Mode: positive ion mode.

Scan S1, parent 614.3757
peak 57.0704 I=6 C4H9+,
peak 69.0339 I=6 C4H5O+,
peak 71.0859 I=7 C5H11+,
peak 81.0703 I=7 C6H9+,
peak 83.0858 I=8 C6H11+,
peak 85.0286 I=40 C4H5O2+,
peak 85.1014 I=7 C6H13+,
peak 95.0855 I=6 C7H11+,
peak 97.1014 I=6 C7H13+,
peak 109.1013 I=8 C8H13+,
peak 123.1169 I=7 C9H15+,
peak 125.0961 I=6 C8H13O+,
peak 127.0393 I=18 C6H7O3+,
peak 135.1169 I=6 C10H15+,
peak 139.1117 I=6 C9H15O+,
peak 145.0496 I=31 C6H9O4+,
peak 149.1328 I=9 C11H17+,
peak 153.1276 I=6 C10H17O+,
peak 163.0603 I=43 C6H11O5+,
peak 219.2113 I=37 C16H27+,
peak 237.2214 I=47 C16H29O+,
peak 255.2321 I=100 C16H31O2+
Assignment: Likely formula C28H52O13 ([M+NH4]+, ion C28H56NO13+). tR 4.0 min.

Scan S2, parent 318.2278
peak 67.0546 I=11 C5H7+,
peak 76.0396 I=100 C2H6NO2+,
peak 81.0700 I=16 C6H9+,
peak 93.0697 I=9 C7H9+,
peak 95.0491 I=7 C6H7O+,
peak 95.0856 I=23 C7H11+,
peak 101.0598 I=11 C5H9O2+,
peak 107.0857 I=12 C8H11+,
peak 109.1013 I=19 C8H13+,
peak 121.1014 I=10 C9H13+,
peak 123.1169 I=11 C9H15+,
peak 127.0755 I=12 C7H11O2+,
peak 133.1012 I=11 C10H13+,
peak 147.1172 I=8 C11H15+,
peak 176.1184 I=9,
peak 189.1641 I=29 C14H21+,
peak 207.1741 I=19 C14H23O+,
peak 223.1328 I=10 C13H19O3+,
peak 236.2010 I=7 C15H26NO+,
peak 282.2065 I=45 C16H28NO3+,
peak 283.1548 I=7,
peak 300.2182 I=7 C16H30NO4+
Assignment: Likely formula C16H31NO5 ([M+H]+, ion C16H32NO5+). Likely class: Carboxylic acids and derivatives. tR 3.1 min.

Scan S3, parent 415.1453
peak 79.0545 I=7,
peak 81.0701 I=27 C6H9+,
peak 83.0858 I=4,
peak 84.0810 I=4 C5H10N+,
peak 93.0701 I=2,
peak 95.0494 I=3,
peak 95.0854 I=3,
peak 97.1013 I=9,
peak 98.0965 I=58 C6H12N+,
peak 99.0442 I=2,
peak 107.0856 I=3,
peak 109.0650 I=3,
peak 111.0807 I=3,
peak 125.0963 I=11,
peak 153.0919 I=3,
peak 167.0707 I=4,
peak 181.0499 I=4,
peak 189.1130 I=3,
peak 227.1284 I=4,
peak 301.0297 I=25 C11H7F6O3+,
peak 398.1189 I=75 C17H18F6NO3+,
peak 415.1451 I=100 C17H21F6N2O3+ precursor
Assignment: [M+H]+ of C17H20F6N2O3. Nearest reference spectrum flecainide, O=C(NCC1CCCCN1)c1cc(OCC(F)(F)F)ccc1OCC(F)(F)F; the fit is partial, so an isomer is as likely. Belongs to Benzene and substituted derivatives. tR 3.5 min.

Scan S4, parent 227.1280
peak 67.0546 I=11 C5H7+,
peak 79.0544 I=12 C6H7+,
peak 81.0700 I=13 C6H9+,
peak 83.0857 I=8 C6H11+,
peak 93.0700 I=22 C7H9+,
peak 95.0492 I=7 C6H7O+,
peak 95.0856 I=28 C7H11+,
peak 107.0493 I=8 C7H7O+,
peak 107.0856 I=22 C8H11+,
peak 109.1012 I=13 C8H13+,
peak 119.0857 I=10 C9H11+,
peak 121.1012 I=17 C9H13+,
peak 123.0805 I=8,
peak 125.0961 I=9 C8H13O+,
peak 135.1169 I=59 C10H15+,
peak 140.0470 I=8,
peak 145.1012 I=33 C11H13+,
peak 163.1119 I=96 C11H15O+,
peak 181.1224 I=17 C11H17O2+,
peak 183.1016 I=7,
peak 209.1172 I=14 C12H17O3+,
peak 227.1280 I=100 C12H19O4+ precursor
Assignment: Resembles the [M+H]+ spectrum of Dodecanedioic acid (O=C(O)CCCCCCCCCCC(=O)O, m/z 231.1591); the precursor differs by -H4. Formula C12H18O4, [M+H]+. The formula is firmer than the structure. tR 3.5 min.

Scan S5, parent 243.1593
peak 59.0496 I=10 C3H7O+,
peak 67.0546 I=37 C5H7+,
peak 69.0704 I=4 C5H9+,
peak 81.0703 I=11 C6H9+,
peak 83.0857 I=6 C6H11+,
peak 85.0649 I=5 C5H9O+,
peak 93.0698 I=5 C7H9+,
peak 95.0491 I=5 C6H7O+,
peak 95.0857 I=8 C7H11+,
peak 97.0649 I=5 C6H9O+,
peak 97.1012 I=4,
peak 109.0651 I=4 C7H9O+,
peak 109.1013 I=100 C8H13+,
peak 121.1011 I=6,
peak 123.0803 I=7,
peak 125.0963 I=4,
peak 127.1119 I=35,
peak 133.1015 I=4,
peak 139.1119 I=10,
peak 203.1273 I=5,
peak 207.1380 I=5 C13H19O2+,
peak 243.1589 I=5 C13H23O4+ precursor
Assignment: Level 3: related to FA 9:2, with +C4H8O2 (+88.0524 Da). Likely C13H22O4, observed as [M+H]+. Treat the relationship as a lead only. tR 3.5 min.

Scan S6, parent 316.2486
peak 60.0813 I=12 C3H10N+,
peak 71.0858 I=2 C5H11+,
peak 81.0702 I=4 C6H9+,
peak 85.0286 I=100 C4H5O2+,
peak 91.8916 I=3,
peak 93.0704 I=3,
peak 109.0648 I=3,
peak 111.0805 I=6,
peak 121.0728 I=2,
peak 144.1023 I=3 C7H14NO2+,
peak 145.8598 I=2,
peak 155.1432 I=4 C10H19O+,
peak 209.1183 I=2,
peak 253.1427 I=4,
peak 257.1749 I=8 C14H25O4+,
peak 281.1768 I=4,
peak 316.2484 I=49 C17H34NO4+ precursor
Assignment: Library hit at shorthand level: CAR 10:0 | C17H33NO4 | [M+H]+. Compound class: acylcarnitine. tR 4.1 min.

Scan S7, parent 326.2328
peak 67.0546 I=30 C5H7+,
peak 69.0703 I=9 C5H9+,
peak 76.0396 I=100 C2H6NO2+,
peak 81.0701 I=48 C6H9+,
peak 83.0858 I=10 C6H11+,
peak 93.0699 I=18 C7H9+,
peak 95.0856 I=67 C7H11+,
peak 107.0856 I=19 C8H11+,
peak 109.1013 I=61 C8H13+,
peak 121.1012 I=22 C9H13+,
peak 123.1168 I=17 C9H15+,
peak 133.1013 I=13 C10H13+,
peak 135.1170 I=17 C10H15+,
peak 145.1012 I=12 C11H13+,
peak 149.1323 I=11 C11H17+,
peak 159.1171 I=10 C12H15+,
peak 215.1798 I=20 C16H23+,
peak 233.1902 I=34 C16H25O+,
peak 251.2008 I=66 C16H27O2+,
peak 280.2275 I=24 C17H30NO2+,
peak 308.2228 I=15 C18H30NO3+,
peak 326.2337 I=27 C18H32NO4+ precursor
Assignment: Ion formula C18H32NO4+; adduct and structure open. Likely class: Carboxylic acids and derivatives. tR 3.1 min.

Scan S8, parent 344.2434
peak 67.0546 I=28 C5H7+,
peak 76.0396 I=100,
peak 81.0701 I=48 C6H9+,
peak 93.0700 I=17 C7H9+,
peak 95.0856 I=59 C7H11+,
peak 107.0858 I=14 C8H11+,
peak 109.1013 I=52 C8H13+,
peak 119.0856 I=10 C9H11+,
peak 121.1013 I=21 C9H13+,
peak 123.1168 I=16 C9H15+,
peak 133.1011 I=13 C10H13+,
peak 135.1168 I=17 C10H15+,
peak 149.1326 I=14 C11H17+,
peak 159.1168 I=11 C12H15+,
peak 181.0499 I=12,
peak 182.0530 I=19,
peak 215.1798 I=23 C16H23+,
peak 233.1902 I=30 C16H25O+,
peak 251.2008 I=62 C16H27O2+,
peak 280.2270 I=20 C17H30NO2+,
peak 308.2224 I=21 C18H30NO3+,
peak 326.2329 I=36 C18H32NO4+
Assignment: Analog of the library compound (O=C(O)CCCCCCCCCCC(=O)CCCCC(=O)O); mass difference +29.0265, +CH3N. Ion C18H34NO5+, neutral C18H33NO5. The link is tentative. tR 3.1 min.

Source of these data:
Organism: Homo sapiens
MS platform: Q Exactive
Material: skin swab
Dataset: Pharm vs Control Skin study
